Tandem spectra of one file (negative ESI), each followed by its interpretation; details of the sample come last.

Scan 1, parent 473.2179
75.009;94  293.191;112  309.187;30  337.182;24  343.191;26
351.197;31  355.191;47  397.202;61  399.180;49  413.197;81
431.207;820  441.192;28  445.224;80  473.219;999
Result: Composition C26H33O8-; not identified further.
Fragment ions: 473.219: C26H33O8- (precursor) | 445.224: C25H33O7- (loss of CO) | 431.207: C24H31O7- (loss of C2H2O) | 413.197: C24H29O6- (loss of C2H4O2) | 397.202: C24H29O5- (loss of C2H4O3) | 355.191: C22H27O4- | 293.191: C21H25O- | 75.009: C2H3O3-

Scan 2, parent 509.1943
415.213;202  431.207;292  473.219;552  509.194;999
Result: Composition C26H34ClO8-; not identified further.
Fragment ions: 509.194: C26H34ClO8- (precursor) | 473.219: C26H33O8- (loss of HCl) | 431.207: C24H31O7- (loss of C2H3ClO) | 415.213: C24H31O6- (loss of C2H3ClO2)

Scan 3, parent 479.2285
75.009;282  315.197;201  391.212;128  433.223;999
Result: Composition C25H35O9-; not identified further. Class: Prenol lipids.
Fragment ions: 433.223: C24H33O7- (loss of CH2O2) | 391.212: C22H31O6- (loss of C3H4O3) | 315.197: C20H27O3- | 75.009: C2H3O3-

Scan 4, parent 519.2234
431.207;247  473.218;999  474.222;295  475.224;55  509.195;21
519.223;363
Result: Composition C27H35O10-; not identified further.
Fragment ions: 519.223: C27H35O10- (precursor) | 473.218: C26H33O8- (loss of CH2O2) | 431.207: C24H31O7- (loss of C3H4O3)

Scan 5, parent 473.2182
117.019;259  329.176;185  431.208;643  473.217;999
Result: Composition C26H33O8-; not identified further.
Fragment ions: 473.217: C26H33O8- (precursor) | 431.208: C24H31O7- (loss of C2H2O) | 329.176: C20H25O4- | 117.019: C4H5O4-

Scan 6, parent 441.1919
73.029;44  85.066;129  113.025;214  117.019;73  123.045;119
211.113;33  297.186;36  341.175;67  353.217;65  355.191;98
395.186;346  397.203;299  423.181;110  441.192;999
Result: Composition C25H29O7-; not identified further.
Fragment ions: 441.192: C25H29O7- (precursor) | 423.181: C25H27O6- (loss of H2O) | 397.203: C24H29O5- (loss of CO2) | 395.186: C24H27O5- (loss of CH2O2) | 355.191: C22H27O4- (loss of C3H2O3) | 341.175: C21H25O4- | 297.186: C20H25O2- | 211.113: C15H15O- | 123.045: C7H7O2- | 117.019: C4H5O4- | 113.025: C5H5O3- | 85.066: C5H9O- | 73.029: C3H5O2-

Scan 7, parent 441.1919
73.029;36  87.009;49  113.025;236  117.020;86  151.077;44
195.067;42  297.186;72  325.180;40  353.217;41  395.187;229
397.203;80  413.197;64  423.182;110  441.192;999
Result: Composition C25H29O7-; not identified further.
Fragment ions: 441.192: C25H29O7- (precursor) | 423.182: C25H27O6- (loss of H2O) | 413.197: C24H29O6- (loss of CO) | 397.203: C24H29O5- (loss of CO2) | 395.187: C24H27O5- (loss of CH2O2) | 325.180: C21H25O3- | 297.186: C20H25O2- | 195.067: C10H11O4- | 151.077: C9H11O2- | 117.020: C4H5O4- | 113.025: C5H5O3- | 87.009: C3H3O3- | 73.029: C3H5O2-

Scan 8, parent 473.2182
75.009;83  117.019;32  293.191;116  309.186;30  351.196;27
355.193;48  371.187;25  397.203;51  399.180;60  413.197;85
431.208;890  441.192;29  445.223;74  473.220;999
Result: Composition C26H33O8-; not identified further.
Fragment ions: 473.220: C26H33O8- (precursor) | 445.223: C25H33O7- (loss of CO) | 431.208: C24H31O7- (loss of C2H2O) | 413.197: C24H29O6- (loss of C2H4O2) | 397.203: C24H29O5- (loss of C2H4O3) | 355.193: C22H27O4- | 293.191: C21H25O- | 75.009: C2H3O3-
